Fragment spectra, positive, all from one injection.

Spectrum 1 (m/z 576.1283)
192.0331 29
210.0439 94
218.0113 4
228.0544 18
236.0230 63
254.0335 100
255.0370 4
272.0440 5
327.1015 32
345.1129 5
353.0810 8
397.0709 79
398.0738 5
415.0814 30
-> No confident match or formula. Observed at 76 s.

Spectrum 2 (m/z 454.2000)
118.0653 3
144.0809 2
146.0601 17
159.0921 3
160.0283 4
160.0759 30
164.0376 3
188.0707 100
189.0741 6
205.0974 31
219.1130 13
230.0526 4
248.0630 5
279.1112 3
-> No confident match or formula. Observed at 74 s.

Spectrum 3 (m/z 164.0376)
58.9954 4 C2H3S+ (loss of C3H7NO3)
61.0289 4
69.0338 6
76.0218 46 C2H6NS+ (loss of C3H4O3)
85.0285 21
86.9900 5 C3H3OS+ (loss of C2H7NO2)
97.0284 4
105.0005 15 C3H5O2S+ (loss of C2H5NO)
106.0369 6
118.0321 8 C4H8NOS+ (loss of CH2O2)
119.0492 4
122.0270 100 C3H8NO2S+ (loss of C2H2O)
132.0444 6
147.0441 16
-> C5H9NO3S, [M+H]+: N-acetyl-l-cysteine or an isomer (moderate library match). SCC(NC(C)=O)C(=O)O. Observed at 71 s.

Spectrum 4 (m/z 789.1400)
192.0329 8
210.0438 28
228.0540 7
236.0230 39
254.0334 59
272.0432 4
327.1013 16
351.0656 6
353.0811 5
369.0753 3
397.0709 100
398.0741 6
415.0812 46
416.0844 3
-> Not annotated. Observed at 79 s.

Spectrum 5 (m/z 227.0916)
73.0287 15 C3H5O2+ (loss of C8H10O3)
95.0491 3
123.0441 4 C7H7O2+ (loss of C4H8O3)
125.0709 6
140.0467 17 C7H8O3+•
146.0601 4
151.0390 100 C8H7O3+ (loss of C3H8O2)
152.0424 16
155.0702 33 C8H11O3+ (loss of C3H4O2)
167.0703 6 C9H11O3+ (loss of C2H4O2)
181.0495 39 C9H9O4+ (loss of C2H6O)
209.0805 11 C11H13O4+ (loss of H2O)
209.1290 8
227.0913 5 C11H15O5+ (precursor)
-> Ion C11H15O5+, likely [M+H]+ of C11H14O5; structure open. Observed at 69 s.

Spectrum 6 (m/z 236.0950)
55.0547 24 C4H7+ (loss of C5H11NO4S)
84.0445 23 C4H6NO+ (loss of C5H12O3S)
86.9900 9 C3H3OS+ (loss of C6H15NO3)
88.0394 23 C3H6NO2+ (loss of C6H12O2S)
105.0005 37 C3H5O2S+ (loss of C6H13NO2)
113.0420 9 C6H9S+ (loss of C3H9NO4)
115.0754 20 C6H11O2+ (loss of C3H7NO2S)
122.0270 22 C3H8NO2S+ (loss of C6H10O2)
130.0499 90 C5H8NO3+ (loss of C4H10OS)
131.0525 100 C6H11OS+ (loss of C3H7NO3)
159.0475 8 C7H11O2S+ (loss of C2H7NO2)
164.0377 5 C5H10NO3S+ (loss of C4H8O)
177.0580 69 C7H13O3S+ (loss of C2H5NO)
194.0845 21 C7H16NO3S+ (loss of C2H2O)
-> Ion C9H18NO4S+, likely [M+H]+ of C9H17NO4S; structure open. Likely class: Carboxylic acids and derivatives. Observed at 77 s.
Ranked candidates for C9H17NO4S [M+H]+: 2-acetamido-3-(4-hydroxybutan-2-ylsulfanyl)propanoic acid, CC(=O)NC(CSC(C)CCO)C(=O)O 0.12; CC(=O)NC(CSCC(C)CO)C(=O)O 0.05; not listed 0.83

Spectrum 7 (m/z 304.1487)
70.0291 20 C3H4NO+
85.0285 17 C4H5O2+
86.0965 100 C5H12N+
99.0553 6 C4H7N2O+
100.0393 7 C4H6NO2+
125.0597 8 C7H9O2+ (loss of C5H13N3O4)
127.0502 28 C5H7N2O2+ (loss of C7H15NO4)
132.1019 61 C6H14NO2+ (loss of C6H8N2O4)
143.0705 6 C7H11O3+ (loss of C5H11N3O3)
143.1179 24 C7H15N2O+ (loss of C5H7NO5)
145.0608 35 C5H9N2O3+ (loss of C7H13NO3)
173.0558 29 C6H9N2O4+ (loss of C6H13NO2)
189.1234 17 C8H17N2O3+ (loss of C4H5NO3)
240.1343 31 C11H18N3O3+ (loss of CH2O2 + H2O)
-> Ion C12H22N3O6+, likely [M+H]+ of C12H21N3O6; structure open. Observed at 60 s.
Ranked candidates for C12H21N3O6 [M+H]+: Asp-Gly-Leu, CC(C)CC(NC(=O)CNC(=O)C(N)CC(=O)O)C(=O)O 0.16; Asp-Gly-Ile, CCC(C)C(NC(=O)CNC(=O)C(N)CC(=O)O)C(=O)O 0.09; not listed 0.75

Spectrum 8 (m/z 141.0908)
67.0546 35 C5H7+ (loss of C3H6O2)
71.0495 100 C4H7O+ (loss of C4H6O)
72.0811 60
81.0700 57 C6H9+ (loss of C2H4O2)
83.0493 15 C5H7O+ (loss of C3H6O)
95.0128 39
95.0492 19 C6H7O+ (loss of C2H6O)
95.0604 17
95.0855 98 C7H11+ (loss of CH2O2)
97.0648 22 C6H9O+ (loss of C2H4O)
99.0804 23 C6H11O+ (loss of C2H2O)
113.9637 20
114.0913 17
141.0912 17 C8H13O2+ (precursor)
-> Ion formula C8H13O2+; adduct and structure open. Observed at 61 s.

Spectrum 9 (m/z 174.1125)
57.0704 13 C4H9+ (loss of C4H7NO3)
71.0495 9 C4H7O+ (loss of C4H9NO2)
81.0701 13 C6H9+ (loss of C2H7NO3)
85.0649 17 C5H9O+ (loss of C3H7NO2)
86.0602 100 C4H8NO+ (loss of C4H8O2)
86.0965 10 C5H12N+ (loss of C3H4O3)
87.0441 25 C4H7O2+ (loss of C4H9NO)
90.0372 10
90.0550 11 C3H8NO2+ (loss of C5H8O)
104.0706 14 C4H10NO2+ (loss of C4H6O)
109.0648 10 C7H9O+ (loss of CH7NO2)
127.0754 11 C7H11O2+ (loss of CH5NO)
128.0164 11
146.0601 50
-> Ion C8H16NO3+, likely [M+H]+ of C8H15NO3; structure open. Observed at 70 s.

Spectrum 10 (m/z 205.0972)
118.0651 9 C8H8N+ (loss of C3H5NO2)
129.0546 2
130.0653 1 C9H8N+ (loss of C2H5NO2)
132.0808 4 C9H10N+ (loss of C2H3NO2)
144.0809 13 C10H10N+ (loss of CH3NO2)
146.0601 81 C9H8NO+ (loss of C2H5NO)
147.0635 3
159.0918 9 C10H11N2+ (loss of CH2O2)
160.0758 1 C10H10NO+ (loss of CH3NO)
170.0601 4 C11H8NO+ (loss of H2O + NH3)
178.0497 2
188.0706 100 C11H10NO2+ (loss of NH3)
189.0741 6
205.0971 3 C11H13N2O2+ (precursor)
-> C11H12N2O2, seen as [M+H]+. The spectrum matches Tryptophan, NC(Cc1c[nH]c2ccccc12)C(=O)O (MSI level 2). Ambiguous: O=C(O)CNCc1c[nH]c2ccccc12 fits too. Observed at 61 s.

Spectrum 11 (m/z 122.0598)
56.9653 5
58.9955 15
76.0218 34
79.0181 14 C5H3O+ (loss of C2H5N)
79.0545 83 C6H7+ (loss of HNCO)
86.9900 9
88.0232 12
95.0127 3
95.0491 21 C6H7O+ (loss of HCN)
95.0856 3
105.0006 10
105.0335 100 C7H5O+ (loss of NH3)
106.0368 5
122.0601 90 C7H8NO+ (precursor)
-> Ion formula C7H8NO+; adduct and structure open. Observed at 85 s.

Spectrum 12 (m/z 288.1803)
60.0813 13 C3H10N+
81.0700 12 C6H9+
84.0809 9 C5H10N+
85.0285 69 C4H5O2+
85.0649 100 C5H9O+
86.0966 9 C5H12N+
99.0804 10 C6H11O+ (loss of C8H15NO4)
109.0648 7 C7H9O+ (loss of C7H17NO4)
125.0234 11 C6H5O3+ (loss of C8H21NO2)
127.0754 8 C7H11O2+ (loss of C7H15NO3)
130.0500 17 C5H8NO3+ (loss of C9H18O2)
130.0863 17 C6H12NO2+ (loss of C8H14O3)
211.0964 15 C11H15O4+ (loss of C3H11NO)
288.1802 99 C14H26NO5+ (precursor)
-> Level 3: CAR 7:1;O | C14H25NO5 | [M+H]+. The places of the oxygens and of any double bond are not determined. Observed at 69 s.

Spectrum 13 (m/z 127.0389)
53.0391 1
67.0182 1
68.9974 1
71.0494 9 C4H7O+ (loss of C2O2)
81.0337 13 C5H5O+ (loss of CH2O2)
81.0700 4
84.9598 1
85.0285 2 C4H5O2+ (loss of C2H2O)
85.0649 3
87.0077 1
99.0441 37 C5H7O2+ (loss of CO)
100.0473 1
109.0284 6 C6H5O2+ (loss of H2O)
127.0389 100 C6H7O3+ (precursor)
-> Ion formula C6H7O3+; adduct and structure open. Observed at 64 s.

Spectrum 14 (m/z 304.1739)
60.0813 22 C3H10N+
69.0702 6 C5H9+
85.0285 94 C4H5O2+
97.0648 7 C6H9O+
115.0754 10 C6H11O2+ (loss of C8H15NO4)
125.0597 46 C7H9O2+ (loss of C7H17NO4)
143.0704 39 C7H11O3+ (loss of C7H15NO3)
144.1018 7 C7H14NO2+ (loss of C7H12O4)
161.0810 17 C7H13O4+ (loss of C7H13NO2)
227.0915 19 C11H15O5+ (loss of C3H11NO)
229.0736 7
245.1019 17 C11H17O6+ (loss of C3H9N)
286.1288 6
304.1748 100 C14H26NO6+ (precursor)
-> Fragments are those of a acylcarnitine. Mass fits CAR 7:1;O2, C14H25NO6, as [M+H]+. Observed at 77 s.

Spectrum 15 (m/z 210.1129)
69.0702 6 C5H9+ (loss of C6H7NO3)
80.0497 5 C5H6N+ (loss of C6H10O3)
96.0444 42 C5H6NO+ (loss of C6H10O2)
105.0335 16 C7H5O+ (loss of C4H11NO2)
121.0284 7 C7H5O2+ (loss of C4H11NO)
125.0709 7
126.0913 5 C7H12NO+ (loss of C4H4O2)
135.0440 13 C8H7O2+ (loss of C3H9NO)
149.0598 8 C9H9O2+ (loss of C2H7NO)
164.0701 4 C9H10NO2+ (loss of C2H6O)
173.0710 8
191.0821 4
192.1015 10 C11H14NO2+ (loss of H2O)
210.1125 100 C11H16NO3+ (precursor)
-> Ion formula C11H16NO3+; adduct and structure open. Observed at 77 s.

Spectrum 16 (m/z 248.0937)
79.0544 15 C6H7+ (loss of C4H11NO4S)
83.0493 19 C5H7O+ (loss of C5H11NO3S)
84.0445 13
86.0965 54
88.0393 14
91.0543 15 C7H7+ (loss of C3H11NO4S)
107.0491 90 C7H7O+ (loss of C3H11NO3S)
125.0597 18 C7H9O2+ (loss of C3H9NO2S)
132.1019 25
135.0440 49 C8H7O2+ (loss of C2H11NO2S)
153.0547 36 C8H9O3+ (loss of C2H9NOS)
171.0652 64 C8H11O4+ (loss of C2H7NS)
201.1229 32
231.0686 100 C10H15O4S+ (loss of NH3)
-> Ion formula C10H18NO4S+; adduct and structure open. Observed at 63 s.

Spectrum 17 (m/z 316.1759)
60.0812 15 C3H10N+
85.0285 72 C4H5O2+
109.0648 15 C7H9O+
121.0760 19
137.0597 55 C8H9O2+ (loss of C7H17NO4)
139.0865 59
140.0705 9 C7H10NO2+ (loss of C8H16O4)
141.0549 12 C7H9O3+ (loss of C8H17NO3)
154.0863 10 C8H12NO2+ (loss of C7H14O4)
155.0703 24 C8H11O3+ (loss of C7H15NO3)
160.0758 13 C10H10NO+ (loss of C5H16O5)
173.0810 24 C8H13O4+ (loss of C7H13NO2)
257.1018 15 C12H17O6+ (loss of C3H9N)
316.1748 100 C15H26NO6+ (precursor)
-> CAR 8:2;O2, C15H25NO6, [M+H]+; acylcarnitine by its class-specific fragments. Only the carbons, unsaturation and extra oxygens of the chain are known. Observed at 62 s.

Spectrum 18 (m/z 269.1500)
82.0653 25 C5H8N+ (loss of C8H13NO4)
84.0445 15 C4H6NO+ (loss of C9H15NO3)
84.0809 25 C5H10N+ (loss of C8H11NO4)
85.0284 14 C4H5O2+ (loss of C9H16N2O2)
95.0491 30 C6H7O+ (loss of C7H14N2O3)
123.0440 34 C7H7O2+ (loss of C6H14N2O2)
130.0499 47 C5H8NO3+ (loss of C8H13NO)
140.0706 13 C7H10NO2+ (loss of C6H11NO2)
164.1070 100 C10H14NO+ (loss of C3H7NO3)
181.1337 25 C10H17N2O+ (loss of C3H4O3)
223.1442 20 C12H19N2O2+ (loss of CH2O2)
227.1392 14 C11H19N2O3+ (loss of C2H2O)
251.1400 10 C13H19N2O3+ (loss of H2O)
269.1496 36 C13H21N2O4+ (precursor)
-> Ion C13H21N2O4+, likely [M+H]+ of C13H20N2O4; structure open. Observed at 79 s.

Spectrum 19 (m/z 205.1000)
111.0441 6 C6H7O2+ (loss of C5H6N2)
118.0651 8 C8H8N+ (loss of C3H5NO2)
129.0546 31
132.0808 4 C9H10N+ (loss of C2H3NO2)
144.0808 12 C10H10N+ (loss of CH3NO2)
146.0600 78 C9H8NO+ (loss of C2H5NO)
147.0634 3
159.0917 9 C10H11N2+ (loss of CH2O2)
170.0601 4 C11H8NO+ (loss of H2O + NH3)
171.0650 4
178.0498 4
188.0705 100 C11H10NO2+ (loss of NH3)
189.0746 8
205.0972 2 C11H13N2O2+ (precursor)
-> Ion C11H13N2O2+, likely [M+H]+ of C11H12N2O2; structure open. Observed at 72 s.

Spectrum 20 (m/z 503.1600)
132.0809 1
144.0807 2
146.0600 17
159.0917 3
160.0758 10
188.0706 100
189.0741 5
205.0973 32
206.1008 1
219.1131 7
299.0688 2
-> Not annotated. Observed at 72 s.

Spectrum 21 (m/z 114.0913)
55.0547 2 C4H7+ (loss of C2H5NO)
58.0292 1 C2H4NO+ (loss of C4H8)
67.0546 1 C5H7+ (loss of CH5NO)
69.0702 9 C5H9+ (loss of CH3NO)
70.0655 10 C4H8N+ (loss of C2H4O)
71.0495 4 C4H7O+ (loss of C2H5N)
72.0811 8 C4H10N+ (loss of C2H2O)
72.9374 2
73.0651 1 C4H9O+ (loss of C2H3N)
86.0714 3
86.0964 1 C5H12N+ (loss of CO)
90.9478 1
104.0818 2
114.0913 100 C6H12NO+ (precursor)
-> Ion formula C6H12NO+; adduct and structure open. Observed at 60 s.

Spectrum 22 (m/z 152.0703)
79.0545 25 C6H7+ (loss of C2H3NO2)
80.0497 48 C5H6N+ (loss of C3H4O2)
93.0699 22 C7H9+ (loss of CHNO2)
95.0491 21 C6H7O+ (loss of C2H3NO)
106.0653 42 C7H8N+ (loss of CH2O2)
107.0492 31 C7H7O+ (loss of CH3NO)
107.0856 21
110.0601 60 C6H8NO+ (loss of C2H2O)
111.0441 27 C6H7O2+ (loss of C2H3N)
123.0804 22
125.0596 46 C7H9O2+ (loss of HCN)
134.0601 100 C8H8NO+ (loss of H2O)
141.0546 22
152.0704 80 C8H10NO2+ (precursor)
-> Ion formula C8H10NO2+; adduct and structure open. Observed at 83 s.

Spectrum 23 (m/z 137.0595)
56.9653 8
67.0546 10 C5H7+ (loss of C3H2O2)
79.0545 9 C6H7+ (loss of C2H2O2)
81.0701 33 C6H9+ (loss of C2O2)
91.0543 66 C7H7+ (loss of CH2O2)
92.0576 9
93.0700 8 C7H9+ (loss of CO2)
95.0492 9 C6H7O+ (loss of C2H2O)
95.0855 6
109.0648 27 C7H9O+ (loss of CO)
119.0492 8 C8H7O+ (loss of H2O)
120.0444 17
122.0361 14 C7H6O2+•
137.0598 100 C8H9O2+ (precursor)
-> Ion formula C8H9O2+; adduct and structure open. Possibly formed in the source. Observed at 60 s.

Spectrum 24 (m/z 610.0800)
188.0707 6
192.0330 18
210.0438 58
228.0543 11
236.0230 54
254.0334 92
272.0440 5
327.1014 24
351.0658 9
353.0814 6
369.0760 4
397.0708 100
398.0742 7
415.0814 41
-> Unassigned. Observed at 76 s.

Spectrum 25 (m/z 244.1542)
60.0813 5 C3H10N+ (loss of C9H12O4)
69.0702 3
83.0493 14 C5H7O+ (loss of C7H15NO3)
84.0445 5 C4H6NO+ (loss of C8H16O3)
84.0809 10 C5H10N+ (loss of C7H12O4)
85.0285 100 C4H5O2+ (loss of C8H17NO2)
86.0965 3
101.0598 5 C5H9O2+ (loss of C7H13NO2)
129.0547 3
129.0659 3
130.0499 21 C5H8NO3+ (loss of C7H14O)
147.0764 3
185.0812 26 C9H13O4+ (loss of C3H9N)
244.1544 24 C12H22NO4+ (precursor)
-> Level 3: CAR 5:1 | C12H21NO4 | [M+H]+. Observed at 81 s.

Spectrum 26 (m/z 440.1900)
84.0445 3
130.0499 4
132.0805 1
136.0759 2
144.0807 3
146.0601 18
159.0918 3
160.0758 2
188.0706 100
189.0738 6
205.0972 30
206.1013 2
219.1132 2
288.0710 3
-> No annotation. Observed at 59 s.

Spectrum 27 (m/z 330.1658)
60.0449 33 C2H6NO+
84.0445 18 C4H6NO+
86.0965 55 C5H12N+
88.0393 10 C3H6NO2+
106.0499 100 C3H8NO3+
129.0658 6 C5H9N2O2+
135.0916 4 C8H11N2+ (loss of C6H13NO6)
141.0658 6 C6H9N2O2+ (loss of C8H15NO4)
153.1021 3
154.0862 9 C8H12NO2+ (loss of C6H12N2O4)
168.0655 5 C8H10NO3+ (loss of C6H14N2O3)
197.1284 54 C10H17N2O2+ (loss of C4H7NO4)
225.1235 9 C11H17N2O3+ (loss of C3H7NO3)
312.1548 9 C14H22N3O5+ (loss of H2O)
-> Ion formula C14H24N3O6+; adduct and structure open. Observed at 79 s.
Ranked candidates: Glu-Leu-Ser, CC(C)CC(NC(=O)C(N)CCC(=O)O)C(=O)NC(CO)C(=O)O as [M+H-H2O]+ 0.12; CC(C)CC(NC(=O)C1CCC(=O)N1)C(=O)NC(CO)C(=O)O as [M+H]+ (in silico) 0.07; Glu-Ile-Ser, CCC(C)C(NC(=O)C(N)CCC(=O)O)C(=O)NC(CO)C(=O)O as [M+H-H2O]+ 0.04; not listed 0.77

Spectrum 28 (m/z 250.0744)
69.0338 14 C4H5O+ (loss of C5H11NO4S)
69.0702 11 C5H9+ (loss of C4H7NO5S)
76.0218 32 C2H6NS+ (loss of C7H10O5)
118.0321 38 C4H8NOS+ (loss of C5H8O4)
119.0161 14 C4H7O2S+ (loss of C5H9NO3)
122.0270 100 C3H8NO2S+ (loss of C6H8O3)
130.0498 9 C5H8NO3+ (loss of C4H8O2S)
132.0443 10 C8H6NO+ (loss of CH10O4S)
144.0477 27 C6H10NOS+ (loss of C3H6O4)
146.0270 28 C5H8NO2S+ (loss of C4H8O3)
162.0584 15 C6H12NO2S+ (loss of C3H4O3)
164.0376 57 C5H10NO3S+ (loss of C4H6O2)
191.0372 17 C7H11O4S+ (loss of C2H5NO)
204.0689 21 C8H14NO3S+ (loss of CH2O2)
-> Ion C9H16NO5S+, likely [M+H]+ of C9H15NO5S; structure open. Observed at 80 s.
Ranked candidates for C9H15NO5S [M+H]+: 3-[(2R)-2-acetamido-2-carboxyethyl]sulfanylbutanoic acid, CC(=O)NC(CSC(C)CC(=O)O)C(=O)O 0.35; CC(=O)NC(CSCC(C)C(=O)O)C(=O)O 0.11; not listed 0.54

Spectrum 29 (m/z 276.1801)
60.0812 13 C3H10N+
69.0702 7 C5H9+
72.0811 6 C4H10N+
84.0809 5 C5H10N+ (loss of C8H16O5)
85.0285 100 C4H5O2+ (loss of C9H21NO3)
86.0965 8 C5H12N+ (loss of C8H14O5)
103.0390 8 C4H7O3+ (loss of C9H19NO2)
115.0754 10 C6H11O2+ (loss of C7H15NO3)
128.0706 7 C6H10NO2+ (loss of C7H16O3)
130.0499 7 C5H8NO3+ (loss of C8H18O2)
144.1018 5 C7H14NO2+ (loss of C6H12O3)
145.0496 10 C6H9O4+ (loss of C7H17NO)
217.1077 10 C10H17O5+ (loss of C3H9N)
276.1802 69 C13H26NO5+ (precursor)
-> Fragments are those of a acylcarnitine. Mass fits CAR 6:0;O, C13H25NO5, as [M+H]+. Observed at 62 s.

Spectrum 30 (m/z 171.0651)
55.0547 13 C4H7+ (loss of C4H4O4)
79.0544 32 C6H7+ (loss of C2H4O4)
83.0493 20 C5H7O+ (loss of C3H4O3)
95.0492 21 C6H7O+ (loss of C2H4O3)
107.0491 34 C7H7O+ (loss of CH2O2 + H2O)
111.0441 100 C6H7O2+ (loss of C2H4O2)
125.0597 21 C7H9O2+ (loss of CH2O2)
126.0913 20
129.0546 23 C6H9O3+ (loss of C2H2O)
135.0440 34 C8H7O2+ (loss of 2 H2O)
139.0389 34 C7H7O3+ (loss of CH4O)
153.0546 14 C8H9O3+ (loss of H2O)
154.0862 18
171.0653 28 C8H11O4+ (precursor)
-> Ion formula C8H11O4+; adduct and structure open. Observed at 65 s.

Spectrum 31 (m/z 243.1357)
84.0809 95 C5H10N+ (loss of C6H9NO4)
85.0285 68 C4H5O2+ (loss of C7H14N2O2)
91.0543 28 C7H7+ (loss of C4H12N2O4)
126.0219 71
151.0321 18
153.1022 21 C8H13N2O+ (loss of C3H6O3)
165.1024 100 C9H13N2O+ (loss of C2H6O3)
185.0815 19 C9H13O4+ (loss of C2H6N2)
187.0536 19
197.0379 55
207.1134 49 C11H15N2O2+ (loss of 2 H2O)
215.0484 19
225.1240 35 C11H17N2O3+ (loss of H2O)
243.1339 85 C11H19N2O4+ (precursor)
-> Ion formula C11H19N2O4+; adduct and structure open. Observed at 59 s.

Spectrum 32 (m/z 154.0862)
81.0701 12 C6H9+ (loss of C2H3NO2)
86.0601 10 C4H8NO+ (loss of C4H4O)
93.0699 13 C7H9+ (loss of CH3NO2)
95.0492 13 C6H7O+ (loss of C2H5NO)
98.0600 29 C5H8NO+ (loss of C3H4O)
109.0648 11 C7H9O+ (loss of CH3NO)
111.0441 21 C6H7O2+ (loss of C2H5N)
113.9637 18
123.0441 13 C7H7O2+ (loss of CH5N)
125.0596 22 C7H9O2+ (loss of CH3N)
125.0708 12
126.0913 100 C7H12NO+ (loss of CO)
136.0393 28
154.0862 46 C8H12NO2+ (precursor)
-> Ion formula C8H12NO2+; adduct and structure open. Observed at 59 s.

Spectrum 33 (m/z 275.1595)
55.0548 8 C4H7+
83.0605 9 C4H7N2+ (loss of C8H16O5)
83.0857 15 C6H11+ (loss of C6H12N2O5)
84.0445 25 C4H6NO+ (loss of C8H17NO4)
85.0285 11 C4H5O2+ (loss of C8H18N2O3)
101.0710 21 C4H9N2O+ (loss of C8H14O4)
111.0804 100 C7H11O+ (loss of C5H12N2O4)
128.1070 19 C7H14NO+ (loss of C5H9NO4)
129.0658 44 C5H9N2O2+ (loss of C7H14O3)
130.0499 73 C5H8NO3+ (loss of C7H15NO2)
147.0764 49 C5H11N2O3+ (loss of C7H12O2)
239.1393 5 C12H19N2O3+ (loss of 2 H2O)
240.1227 6 C12H18NO4+ (loss of H2O + NH3)
257.1494 24 C12H21N2O4+ (loss of H2O)
-> Ion C12H23N2O5+, likely [M+H]+ of C12H22N2O5; structure open. Observed at 82 s.
Ranked candidates for C12H22N2O5 [M+H]+: N(2)-(3-hydroxy-3-methylhexanoyl)-glutamine, CCCC(C)(O)CC(=O)NC(CCC(N)=O)C(=O)O 0.06; 5-amino-2-(3-hydroxyheptanoylamino)-5-oxopentanoic acid, CCCCC(O)CC(=O)NC(CCC(N)=O)C(=O)O (in silico) 0.04; not listed 0.90

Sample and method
Source: Homo sapiens
Mass spectrometer: Q Exactive
Preparation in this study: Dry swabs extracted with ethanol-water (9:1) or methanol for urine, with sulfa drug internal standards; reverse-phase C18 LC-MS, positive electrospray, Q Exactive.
Method: C18 positive ESI, Q Exactive
Material: urine
Clinical group: healthy
Extract: methanol
Data set: Amerindians UrbanizationGradient
